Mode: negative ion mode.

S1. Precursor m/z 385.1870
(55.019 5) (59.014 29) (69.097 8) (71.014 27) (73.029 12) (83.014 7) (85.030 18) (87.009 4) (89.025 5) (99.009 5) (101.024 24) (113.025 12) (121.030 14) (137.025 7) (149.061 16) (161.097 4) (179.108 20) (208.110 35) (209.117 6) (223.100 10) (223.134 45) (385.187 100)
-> Ion C19H29O8-, likely [M-H]- of C19H30O8; structure open. Confidence 0.95. CE 27.5.
Assigned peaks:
m/z 55.019 C3H3O-
m/z 59.014 C2H3O2-
m/z 71.014 C3H3O2-
m/z 73.029 C3H5O2-
m/z 83.014 C4H3O2-
m/z 85.030 C4H5O2-
m/z 87.009 C3H3O3-
m/z 89.025 C3H5O3-
m/z 99.009 C4H3O3-
m/z 101.024 C4H5O3-
m/z 113.025 C5H5O3-
m/z 121.030 C7H5O2-
m/z 137.025 C7H5O3-
m/z 149.061 C9H9O2-
m/z 161.097 C11H13O-
m/z 179.108 C11H15O2-
m/z 208.110 C12H16O3-•
m/z 223.134 C13H19O3- (C6H10O5 lost)
m/z 385.187 precursor

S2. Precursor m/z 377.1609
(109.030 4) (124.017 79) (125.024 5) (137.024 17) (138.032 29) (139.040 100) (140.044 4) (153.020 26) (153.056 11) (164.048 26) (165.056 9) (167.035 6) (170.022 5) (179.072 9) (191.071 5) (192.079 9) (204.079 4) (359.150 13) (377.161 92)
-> Ion C20H25O7-, likely [M-H]- of C20H26O7; structure open. Confidence 0.99. CE 27.5.
Assigned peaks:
m/z 109.030 C6H5O2-
m/z 124.017 C6H4O3-•
m/z 125.024 C6H5O3-
m/z 137.024 C7H5O3-
m/z 138.032 C7H6O3-•
m/z 139.040 C7H7O3-
m/z 153.020 C7H5O4-
m/z 153.056 C8H9O3-
m/z 164.048 C9H8O3-•
m/z 165.056 C9H9O3-
m/z 167.035 C8H7O4-
m/z 179.072 C10H11O3- (C10H14O4 lost)
m/z 191.071 C11H11O3- (C9H14O4 lost)
m/z 359.150 C20H23O6- (H2O lost)
m/z 377.161 precursor

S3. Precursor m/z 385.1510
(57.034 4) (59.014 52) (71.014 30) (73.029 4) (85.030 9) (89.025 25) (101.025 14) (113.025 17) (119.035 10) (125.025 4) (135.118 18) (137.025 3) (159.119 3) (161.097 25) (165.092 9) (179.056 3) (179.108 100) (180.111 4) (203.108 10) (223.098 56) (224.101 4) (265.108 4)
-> Ion C18H25O9-, likely [M-H]- of C18H26O9; structure open. Confidence 0.96. CE 27.5.
Assigned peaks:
m/z 59.014 C2H3O2-
m/z 71.014 C3H3O2-
m/z 73.029 C3H5O2-
m/z 85.030 C4H5O2-
m/z 89.025 C3H5O3-
m/z 101.025 C4H5O3-
m/z 113.025 C5H5O3-
m/z 119.035 C4H7O4-
m/z 135.118 C10H15-
m/z 161.097 C11H13O-
m/z 165.092 C10H13O2-
m/z 179.108 C11H15O2-
m/z 203.108 C13H15O2- (C5H10O7 lost)
m/z 223.098 C12H15O4- (C6H10O5 lost)

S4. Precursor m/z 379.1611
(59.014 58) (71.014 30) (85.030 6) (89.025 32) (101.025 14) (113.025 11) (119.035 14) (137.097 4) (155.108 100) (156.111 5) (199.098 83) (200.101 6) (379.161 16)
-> Composition C16H27O10-; not identified further. Confidence 1.00. CE 27.5.
Assigned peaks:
m/z 59.014 C2H3O2-
m/z 71.014 C3H3O2-
m/z 85.030 C4H5O2-
m/z 89.025 C3H5O3-
m/z 101.025 C4H5O3-
m/z 113.025 C5H5O3-
m/z 119.035 C4H7O4-
m/z 137.097 C9H13O-
m/z 155.108 C9H15O2-
m/z 199.098 C10H15O4- (C6H12O6 lost)
m/z 379.161 precursor

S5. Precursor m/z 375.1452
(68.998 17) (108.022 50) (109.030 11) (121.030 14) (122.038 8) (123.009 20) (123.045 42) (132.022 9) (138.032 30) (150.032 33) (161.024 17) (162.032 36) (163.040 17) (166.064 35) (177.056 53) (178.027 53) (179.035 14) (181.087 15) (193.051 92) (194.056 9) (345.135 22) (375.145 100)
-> Ion C20H23O7-, likely [M-H]- of C20H24O7; structure open. Confidence 1.00. CE 27.5.
Structure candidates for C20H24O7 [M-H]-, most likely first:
0.12 COc1cc(C(=O)C(CO)Oc2ccc(CCCO)cc2OC)ccc1O (in silico)
0.88 none of these
Assigned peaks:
m/z 68.998 C3HO2-
m/z 108.022 C6H4O2-•
m/z 109.030 C6H5O2-
m/z 121.030 C7H5O2-
m/z 123.045 C7H7O2-
m/z 138.032 C7H6O3-•
m/z 150.032 C8H6O3-•
m/z 161.024 C9H5O3-
m/z 162.032 C9H6O3-•
m/z 163.040 C9H7O3-
m/z 166.064 C9H10O3-•
m/z 177.056 C10H9O3- (C10H14O4 lost)
m/z 178.027 C9H6O4-•
m/z 179.035 C9H7O4- (C11H16O3 lost)
m/z 181.087 C10H13O3- (C10H10O4 lost)
m/z 193.051 C10H9O4- (C10H14O3 lost)
m/z 345.135 C19H21O6- (CH2O lost)
m/z 375.145 precursor

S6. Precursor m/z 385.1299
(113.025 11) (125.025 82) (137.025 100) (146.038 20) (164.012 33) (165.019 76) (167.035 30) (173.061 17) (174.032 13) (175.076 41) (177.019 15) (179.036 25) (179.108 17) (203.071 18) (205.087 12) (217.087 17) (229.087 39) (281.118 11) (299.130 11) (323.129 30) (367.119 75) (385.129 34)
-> Composition C21H21O7-; not identified further. Confidence 0.97. CE 27.5.
Assigned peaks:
m/z 113.025 C5H5O3-
m/z 125.025 C6H5O3-
m/z 137.025 C7H5O3-
m/z 146.038 C9H6O2-•
m/z 165.019 C8H5O4-
m/z 167.035 C8H7O4-
m/z 173.061 C11H9O2-
m/z 174.032 C10H6O3-•
m/z 175.076 C11H11O2-
m/z 177.019 C9H5O4-
m/z 179.036 C9H7O4-
m/z 179.108 C11H15O2-
m/z 203.071 C12H11O3- (C9H10O4 lost)
m/z 205.087 C12H13O3- (C9H8O4 lost)
m/z 217.087 C13H13O3- (C8H8O4 lost)
m/z 229.087 C14H13O3- (C7H8O4 lost)
m/z 281.118 C18H17O3- (C3H4O4 lost)
m/z 299.130 C18H19O4- (C3H2O3 lost)
m/z 323.129 C20H19O4- (CH2O3 lost)
m/z 367.119 C21H19O6- (H2O lost)
m/z 385.129 precursor

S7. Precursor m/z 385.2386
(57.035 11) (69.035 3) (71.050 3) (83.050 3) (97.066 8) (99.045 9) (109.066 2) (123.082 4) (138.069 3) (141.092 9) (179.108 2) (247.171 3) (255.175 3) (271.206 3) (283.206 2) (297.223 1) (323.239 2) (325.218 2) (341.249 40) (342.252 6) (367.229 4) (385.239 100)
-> Ion C24H33O4-, likely [M-H]- of C24H34O4; structure open. Confidence 0.99. CE 27.5.
Assigned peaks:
m/z 57.035 C3H5O-
m/z 69.035 C4H5O-
m/z 71.050 C4H7O-
m/z 83.050 C5H7O-
m/z 97.066 C6H9O-
m/z 99.045 C5H7O2-
m/z 109.066 C7H9O-
m/z 123.082 C8H11O-
m/z 141.092 C8H13O2-
m/z 179.108 C11H15O2-
m/z 247.171 C16H23O2- (C8H10O2 lost)
m/z 271.206 C19H27O- (C5H6O3 lost)
m/z 283.206 C20H27O- (C4H6O3 lost)
m/z 323.239 C23H31O- (CH2O3 lost)
m/z 341.249 C23H33O2- (CO2 lost)
m/z 367.229 C24H31O3- (H2O lost)
m/z 385.239 precursor

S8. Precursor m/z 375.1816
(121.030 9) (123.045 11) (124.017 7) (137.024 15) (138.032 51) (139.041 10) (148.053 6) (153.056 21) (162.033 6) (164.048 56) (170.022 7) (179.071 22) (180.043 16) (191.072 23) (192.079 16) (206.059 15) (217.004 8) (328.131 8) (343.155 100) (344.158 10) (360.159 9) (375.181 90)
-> Composition C21H27O6-; not identified further. Confidence 1.00. CE 27.5.
Assigned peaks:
m/z 121.030 C7H5O2-
m/z 123.045 C7H7O2-
m/z 137.024 C7H5O3-
m/z 138.032 C7H6O3-•
m/z 139.041 C7H7O3-
m/z 153.056 C8H9O3-
m/z 164.048 C9H8O3-•
m/z 179.071 C10H11O3- (C11H16O3 lost)
m/z 180.043 C9H8O4-•
m/z 191.072 C11H11O3- (C10H16O3 lost)
m/z 192.079 C11H12O3-•
m/z 206.059 C11H10O4-•
m/z 343.155 C20H23O5- (CH4O lost)
m/z 375.181 precursor

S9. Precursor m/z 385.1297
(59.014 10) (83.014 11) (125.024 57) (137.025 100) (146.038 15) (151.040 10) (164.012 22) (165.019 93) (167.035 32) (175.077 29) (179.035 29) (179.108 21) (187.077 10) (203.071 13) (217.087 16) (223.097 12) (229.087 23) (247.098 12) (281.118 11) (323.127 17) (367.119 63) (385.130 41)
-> Composition C21H21O7-; not identified further. Confidence 0.97. CE 27.5.
Assigned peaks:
m/z 59.014 C2H3O2-
m/z 83.014 C4H3O2-
m/z 125.024 C6H5O3-
m/z 137.025 C7H5O3-
m/z 146.038 C9H6O2-•
m/z 151.040 C8H7O3-
m/z 165.019 C8H5O4-
m/z 167.035 C8H7O4-
m/z 175.077 C11H11O2-
m/z 179.035 C9H7O4-
m/z 179.108 C11H15O2-
m/z 187.077 C12H11O2- (C9H10O5 lost)
m/z 203.071 C12H11O3- (C9H10O4 lost)
m/z 217.087 C13H13O3- (C8H8O4 lost)
m/z 223.097 C12H15O4- (C9H6O3 lost)
m/z 229.087 C14H13O3- (C7H8O4 lost)
m/z 247.098 C14H15O4- (C7H6O3 lost)
m/z 367.119 C21H19O6- (H2O lost)
m/z 385.130 precursor

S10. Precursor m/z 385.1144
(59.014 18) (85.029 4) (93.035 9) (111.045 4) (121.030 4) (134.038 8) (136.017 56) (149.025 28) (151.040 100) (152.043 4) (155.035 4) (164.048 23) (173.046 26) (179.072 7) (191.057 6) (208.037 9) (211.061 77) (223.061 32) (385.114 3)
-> Composition C17H21O10-; not identified further. Class: Organooxygen compounds. Confidence 1.00. CE 27.5.
Assigned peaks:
m/z 59.014 C2H3O2-
m/z 85.029 C4H5O2-
m/z 93.035 C6H5O-
m/z 136.017 C7H4O3-•
m/z 149.025 C8H5O3-
m/z 151.040 C8H7O3-
m/z 155.035 C7H7O4-
m/z 164.048 C9H8O3-•
m/z 173.046 C7H9O5-
m/z 179.072 C10H11O3-
m/z 191.057 C7H11O6- (C10H10O4 lost)
m/z 211.061 C10H11O5- (C7H10O5 lost)
m/z 223.061 C11H11O5- (C6H10O5 lost)
m/z 385.114 precursor

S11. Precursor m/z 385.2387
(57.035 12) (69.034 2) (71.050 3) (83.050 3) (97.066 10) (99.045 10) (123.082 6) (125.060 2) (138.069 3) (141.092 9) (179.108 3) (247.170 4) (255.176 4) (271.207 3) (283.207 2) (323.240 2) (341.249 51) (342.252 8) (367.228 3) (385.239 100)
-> Ion C24H33O4-, likely [M-H]- of C24H34O4; structure open. Confidence 0.99. CE 27.5.
Assigned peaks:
m/z 57.035 C3H5O-
m/z 71.050 C4H7O-
m/z 83.050 C5H7O-
m/z 97.066 C6H9O-
m/z 99.045 C5H7O2-
m/z 123.082 C8H11O-
m/z 141.092 C8H13O2-
m/z 179.108 C11H15O2-
m/z 247.170 C16H23O2- (C8H10O2 lost)
m/z 255.176 C18H23O- (C6H10O3 lost)
m/z 271.207 C19H27O- (C5H6O3 lost)
m/z 341.249 C23H33O2- (CO2 lost)
m/z 367.228 C24H31O3- (H2O lost)
m/z 385.239 precursor

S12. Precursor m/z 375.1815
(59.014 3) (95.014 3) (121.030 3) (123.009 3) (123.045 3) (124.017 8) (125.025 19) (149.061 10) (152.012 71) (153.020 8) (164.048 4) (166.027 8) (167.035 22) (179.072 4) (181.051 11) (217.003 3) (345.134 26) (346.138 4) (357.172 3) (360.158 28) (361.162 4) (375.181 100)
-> Composition C21H27O6-; not identified further. Confidence 1.00. CE 27.5.
Assigned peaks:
m/z 59.014 C2H3O2-
m/z 95.014 C5H3O2-
m/z 123.045 C7H7O2-
m/z 124.017 C6H4O3-•
m/z 125.025 C6H5O3-
m/z 149.061 C9H9O2-
m/z 152.012 C7H4O4-•
m/z 153.020 C7H5O4-
m/z 166.027 C8H6O4-•
m/z 167.035 C8H7O4-
m/z 179.072 C10H11O3- (C11H16O3 lost)
m/z 181.051 C9H9O4- (C12H18O2 lost)
m/z 345.134 C19H21O6- (C2H6 lost)
m/z 357.172 C21H25O5- (H2O lost)
m/z 360.158 C20H24O6-•
m/z 375.181 precursor

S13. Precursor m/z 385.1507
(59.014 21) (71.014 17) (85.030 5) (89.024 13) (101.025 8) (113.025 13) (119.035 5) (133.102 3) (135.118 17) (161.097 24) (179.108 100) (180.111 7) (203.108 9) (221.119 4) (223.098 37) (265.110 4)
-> Ion C18H25O9-, likely [M-H]- of C18H26O9; structure open. Confidence 0.98. CE 27.5.
Assigned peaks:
m/z 59.014 C2H3O2-
m/z 71.014 C3H3O2-
m/z 85.030 C4H5O2-
m/z 89.024 C3H5O3-
m/z 101.025 C4H5O3-
m/z 113.025 C5H5O3-
m/z 119.035 C4H7O4-
m/z 135.118 C10H15-
m/z 161.097 C11H13O-
m/z 179.108 C11H15O2-
m/z 203.108 C13H15O2- (C5H10O7 lost)
m/z 221.119 C13H17O3- (C5H8O6 lost)
m/z 223.098 C12H15O4- (C6H10O5 lost)

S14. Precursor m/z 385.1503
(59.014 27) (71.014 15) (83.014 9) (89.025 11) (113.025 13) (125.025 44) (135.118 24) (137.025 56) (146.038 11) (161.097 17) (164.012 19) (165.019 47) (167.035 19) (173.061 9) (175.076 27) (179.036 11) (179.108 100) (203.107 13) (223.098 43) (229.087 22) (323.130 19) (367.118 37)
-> Ion C18H25O9-, likely [M-H]- of C18H26O9; structure open. Confidence 0.97. CE 27.5.
Assigned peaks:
m/z 59.014 C2H3O2-
m/z 71.014 C3H3O2-
m/z 83.014 C4H3O2-
m/z 89.025 C3H5O3-
m/z 113.025 C5H5O3-
m/z 125.025 C6H5O3-
m/z 135.118 C10H15-
m/z 137.025 C7H5O3-
m/z 146.038 C9H6O2-•
m/z 161.097 C11H13O-
m/z 165.019 C8H5O4-
m/z 167.035 C8H7O4-
m/z 173.061 C11H9O2-
m/z 175.076 C11H11O2-
m/z 179.036 C9H7O4-
m/z 179.108 C11H15O2-
m/z 203.107 C13H15O2- (C5H10O7 lost)
m/z 223.098 C12H15O4- (C6H10O5 lost)

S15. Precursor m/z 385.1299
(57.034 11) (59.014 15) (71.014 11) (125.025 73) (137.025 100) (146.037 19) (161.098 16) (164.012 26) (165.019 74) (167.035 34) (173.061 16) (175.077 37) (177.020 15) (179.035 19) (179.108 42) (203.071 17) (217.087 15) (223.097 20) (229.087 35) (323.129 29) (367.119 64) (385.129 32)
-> Composition C21H21O7-; not identified further. Confidence 0.97. CE 27.5.
Assigned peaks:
m/z 57.034 C3H5O-
m/z 59.014 C2H3O2-
m/z 71.014 C3H3O2-
m/z 125.025 C6H5O3-
m/z 137.025 C7H5O3-
m/z 146.037 C9H6O2-•
m/z 161.098 C11H13O-
m/z 165.019 C8H5O4-
m/z 167.035 C8H7O4-
m/z 173.061 C11H9O2-
m/z 175.077 C11H11O2-
m/z 177.020 C9H5O4-
m/z 179.035 C9H7O4-
m/z 179.108 C11H15O2-
m/z 203.071 C12H11O3- (C9H10O4 lost)
m/z 217.087 C13H13O3- (C8H8O4 lost)
m/z 223.097 C12H15O4- (C9H6O3 lost)
m/z 229.087 C14H13O3- (C7H8O4 lost)
m/z 323.129 C20H19O4- (CH2O3 lost)
m/z 367.119 C21H19O6- (H2O lost)
m/z 385.129 precursor

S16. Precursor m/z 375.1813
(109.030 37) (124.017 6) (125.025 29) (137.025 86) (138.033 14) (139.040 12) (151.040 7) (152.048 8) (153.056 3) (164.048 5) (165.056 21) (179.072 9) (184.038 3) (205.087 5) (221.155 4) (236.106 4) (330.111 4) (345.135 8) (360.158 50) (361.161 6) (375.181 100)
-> Composition C21H27O6-; not identified further. Confidence 1.00. CE 27.5.
Assigned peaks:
m/z 109.030 C6H5O2-
m/z 125.025 C6H5O3-
m/z 137.025 C7H5O3-
m/z 138.033 C7H6O3-•
m/z 139.040 C7H7O3-
m/z 151.040 C8H7O3-
m/z 165.056 C9H9O3-
m/z 179.072 C10H11O3- (C11H16O3 lost)
m/z 205.087 C12H13O3- (C9H14O3 lost)
m/z 221.155 C14H21O2- (C7H6O4 lost)
m/z 345.135 C19H21O6- (C2H6 lost)
m/z 360.158 C20H24O6-•
m/z 375.181 precursor

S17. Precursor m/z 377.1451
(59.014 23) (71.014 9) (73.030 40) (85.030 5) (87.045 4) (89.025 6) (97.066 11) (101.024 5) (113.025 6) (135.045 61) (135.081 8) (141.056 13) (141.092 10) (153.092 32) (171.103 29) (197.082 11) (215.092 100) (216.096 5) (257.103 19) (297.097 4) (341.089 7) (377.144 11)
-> Composition C16H25O10-; not identified further. Confidence 1.00. CE 27.5.
Assigned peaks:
m/z 59.014 C2H3O2-
m/z 71.014 C3H3O2-
m/z 73.030 C3H5O2-
m/z 85.030 C4H5O2-
m/z 89.025 C3H5O3-
m/z 97.066 C6H9O-
m/z 101.024 C4H5O3-
m/z 113.025 C5H5O3-
m/z 135.045 C8H7O2-
m/z 135.081 C9H11O-
m/z 141.056 C7H9O3-
m/z 141.092 C8H13O2-
m/z 153.092 C9H13O2-
m/z 171.103 C9H15O3-
m/z 197.082 C10H13O4- (C6H12O6 lost)
m/z 215.092 C10H15O5- (C6H10O5 lost)
m/z 257.103 C12H17O6- (C4H8O4 lost)
m/z 377.144 precursor

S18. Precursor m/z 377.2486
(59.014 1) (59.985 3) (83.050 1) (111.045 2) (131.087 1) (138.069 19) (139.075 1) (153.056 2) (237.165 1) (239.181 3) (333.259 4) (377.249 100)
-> Best ion formula, uncertain: C26H33O2-. Confidence 0.76. CE 27.5.
Structure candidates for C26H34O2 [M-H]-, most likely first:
0.12 CC(C=CC1=C(c2cc3c(cc2C)C(C)(C)CCC3(C)C)CCC1)=CC(=O)O
0.08 CC(C=CC1=C(c2ccc3c(c2)C(C)(C)CCC3(C)C)CCCC1)=CC(=O)O
0.05 C=C1CC(C=CC(C)=CC(=O)O)C(c2ccc3c(c2)C(C)(C)CCC3(C)C)C1
0.75 none of these
Assigned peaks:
m/z 83.050 C5H7O-
m/z 111.045 C6H7O2-
m/z 138.069 C8H10O2-•
m/z 239.181 C18H23- (C8H10O2 lost)
m/z 333.259 C25H33- (CO2 lost)
m/z 377.249 precursor

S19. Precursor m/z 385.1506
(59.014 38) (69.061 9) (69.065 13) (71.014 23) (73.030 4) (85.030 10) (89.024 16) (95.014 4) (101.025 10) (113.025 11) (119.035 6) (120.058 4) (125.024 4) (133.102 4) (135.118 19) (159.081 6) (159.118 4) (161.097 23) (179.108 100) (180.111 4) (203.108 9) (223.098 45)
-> Ion C18H25O9-, likely [M-H]- of C18H26O9; structure open. Confidence 0.96. CE 27.5.
Assigned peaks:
m/z 59.014 C2H3O2-
m/z 71.014 C3H3O2-
m/z 73.030 C3H5O2-
m/z 85.030 C4H5O2-
m/z 89.024 C3H5O3-
m/z 95.014 C5H3O2-
m/z 101.025 C4H5O3-
m/z 113.025 C5H5O3-
m/z 119.035 C4H7O4-
m/z 133.102 C10H13-
m/z 135.118 C10H15-
m/z 159.081 C11H11O-
m/z 161.097 C11H13O-
m/z 179.108 C11H15O2-
m/z 203.108 C13H15O2- (C5H10O7 lost)
m/z 223.098 C12H15O4- (C6H10O5 lost)

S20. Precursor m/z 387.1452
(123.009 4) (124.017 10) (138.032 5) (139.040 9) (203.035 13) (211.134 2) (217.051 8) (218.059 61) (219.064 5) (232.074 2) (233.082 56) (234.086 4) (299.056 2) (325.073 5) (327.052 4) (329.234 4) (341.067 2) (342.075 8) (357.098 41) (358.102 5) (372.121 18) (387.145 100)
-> Ion C21H23O7-, likely [M-H]- of C21H24O7; structure open. Confidence 0.99. CE 27.5.
Assigned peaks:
m/z 124.017 C6H4O3-•
m/z 139.040 C7H7O3-
m/z 203.035 C11H7O4- (C10H16O3 lost)
m/z 217.051 C12H9O4- (C9H14O3 lost)
m/z 218.059 C12H10O4-•
m/z 233.082 C13H13O4- (C8H10O3 lost)
m/z 325.073 C18H13O6- (C3H10O lost)
m/z 357.098 C19H17O7- (C2H6 lost)
m/z 372.121 C20H20O7-•
m/z 387.145 precursor

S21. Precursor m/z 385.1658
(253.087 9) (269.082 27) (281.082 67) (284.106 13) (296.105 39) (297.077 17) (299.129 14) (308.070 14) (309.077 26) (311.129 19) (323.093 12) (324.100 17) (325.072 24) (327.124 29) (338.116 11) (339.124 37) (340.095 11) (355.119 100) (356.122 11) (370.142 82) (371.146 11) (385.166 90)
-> Composition C22H25O6-; not identified further. Confidence 1.00. CE 27.5.
Assigned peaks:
m/z 253.087 C16H13O3- (C6H12O3 lost)
m/z 269.082 C16H13O4- (C6H12O2 lost)
m/z 281.082 C17H13O4- (C5H12O2 lost)
m/z 284.106 C17H16O4-•
m/z 296.105 C18H16O4-•
m/z 297.077 C17H13O5- (C5H12O lost)
m/z 299.129 C18H19O4- (C4H6O2 lost)
m/z 311.129 C19H19O4- (C3H6O2 lost)
m/z 323.093 C19H15O5- (C3H10O lost)
m/z 324.100 C19H16O5-•
m/z 327.124 C19H19O5- (C3H6O lost)
m/z 338.116 C20H18O5-•
m/z 339.124 C20H19O5- (C2H6O lost)
m/z 355.119 C20H19O6- (C2H6 lost)
m/z 370.142 C21H22O6-•
m/z 385.166 precursor

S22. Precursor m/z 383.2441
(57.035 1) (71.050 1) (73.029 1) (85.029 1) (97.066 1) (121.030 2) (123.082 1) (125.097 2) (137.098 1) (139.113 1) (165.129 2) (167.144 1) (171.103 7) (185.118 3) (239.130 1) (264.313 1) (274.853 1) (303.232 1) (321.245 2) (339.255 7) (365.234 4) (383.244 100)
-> Composition C21H35O6-; not identified further. Confidence 1.00. CE 27.5.
Assigned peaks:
m/z 57.035 C3H5O-
m/z 71.050 C4H7O-
m/z 73.029 C3H5O2-
m/z 85.029 C4H5O2-
m/z 97.066 C6H9O-
m/z 121.030 C7H5O2-
m/z 123.082 C8H11O-
m/z 125.097 C8H13O-
m/z 137.098 C9H13O-
m/z 139.113 C9H15O-
m/z 165.129 C11H17O-
m/z 167.144 C11H19O-
m/z 171.103 C9H15O3-
m/z 185.118 C10H17O3- (C11H18O3 lost)
m/z 239.130 C13H19O4- (C8H16O2 lost)
m/z 321.245 C20H33O3- (CH2O3 lost)
m/z 339.255 C20H35O4- (CO2 lost)
m/z 365.234 C21H33O5- (H2O lost)
m/z 383.244 precursor

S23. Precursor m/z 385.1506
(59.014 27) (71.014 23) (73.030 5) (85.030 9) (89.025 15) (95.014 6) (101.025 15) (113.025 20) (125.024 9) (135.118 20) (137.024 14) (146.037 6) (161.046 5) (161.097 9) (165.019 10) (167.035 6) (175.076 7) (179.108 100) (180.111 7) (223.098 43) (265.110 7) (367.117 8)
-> Ion C18H25O9-, likely [M-H]- of C18H26O9; structure open. Confidence 0.94. CE 27.5.
Assigned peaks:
m/z 59.014 C2H3O2-
m/z 71.014 C3H3O2-
m/z 73.030 C3H5O2-
m/z 85.030 C4H5O2-
m/z 89.025 C3H5O3-
m/z 95.014 C5H3O2-
m/z 101.025 C4H5O3-
m/z 113.025 C5H5O3-
m/z 125.024 C6H5O3-
m/z 135.118 C10H15-
m/z 137.024 C7H5O3-
m/z 161.046 C6H9O5-
m/z 161.097 C11H13O-
m/z 165.019 C8H5O4-
m/z 167.035 C8H7O4-
m/z 175.076 C11H11O2-
m/z 179.108 C11H15O2-
m/z 223.098 C12H15O4- (C6H10O5 lost)

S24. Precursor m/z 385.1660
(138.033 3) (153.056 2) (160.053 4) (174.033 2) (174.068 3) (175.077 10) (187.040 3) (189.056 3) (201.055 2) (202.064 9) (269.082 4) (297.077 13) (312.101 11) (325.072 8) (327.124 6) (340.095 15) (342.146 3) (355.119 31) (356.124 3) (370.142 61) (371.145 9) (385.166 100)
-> Ion C22H25O6-, likely [M-H]- of C22H26O6; structure open. Confidence 0.99. CE 27.5.
Assigned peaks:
m/z 175.077 C11H11O2-
m/z 187.040 C11H7O3- (C11H18O3 lost)
m/z 189.056 C11H9O3- (C11H16O3 lost)
m/z 202.064 C12H10O3-•
m/z 269.082 C16H13O4- (C6H12O2 lost)
m/z 297.077 C17H13O5- (C5H12O lost)
m/z 312.101 C18H16O5-•
m/z 327.124 C19H19O5- (C3H6O lost)
m/z 355.119 C20H19O6- (C2H6 lost)
m/z 370.142 C21H22O6-•
m/z 385.166 precursor

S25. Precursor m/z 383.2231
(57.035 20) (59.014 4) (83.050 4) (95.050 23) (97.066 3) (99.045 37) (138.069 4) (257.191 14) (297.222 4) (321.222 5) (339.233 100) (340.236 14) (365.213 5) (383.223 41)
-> Ion C24H31O4-, likely [M-H]- of C24H32O4; structure open. Confidence 0.99. CE 27.5.
Structure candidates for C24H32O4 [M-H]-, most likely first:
0.18 CC12CCC(=O)CC1(O)C1CC1C1C2CCC2(C)C1C1CC1C21CCC(=O)O1
0.04 Chlorotonil C2, CC1C=CC=CC(C)C2C=CC3CCCC(C)C3C2C(O)=CC(=O)CC(=O)O1
0.78 none of these
Assigned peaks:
m/z 57.035 C3H5O-
m/z 83.050 C5H7O-
m/z 95.050 C6H7O-
m/z 99.045 C5H7O2-
m/z 257.191 C18H25O- (C6H6O3 lost)
m/z 321.222 C23H29O- (CH2O3 lost)
m/z 339.233 C23H31O2- (CO2 lost)
m/z 365.213 C24H29O3- (H2O lost)
m/z 383.223 precursor

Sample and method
Species named by the depositors: Schisandra chinensis
MS platform: Q Exactive
Study: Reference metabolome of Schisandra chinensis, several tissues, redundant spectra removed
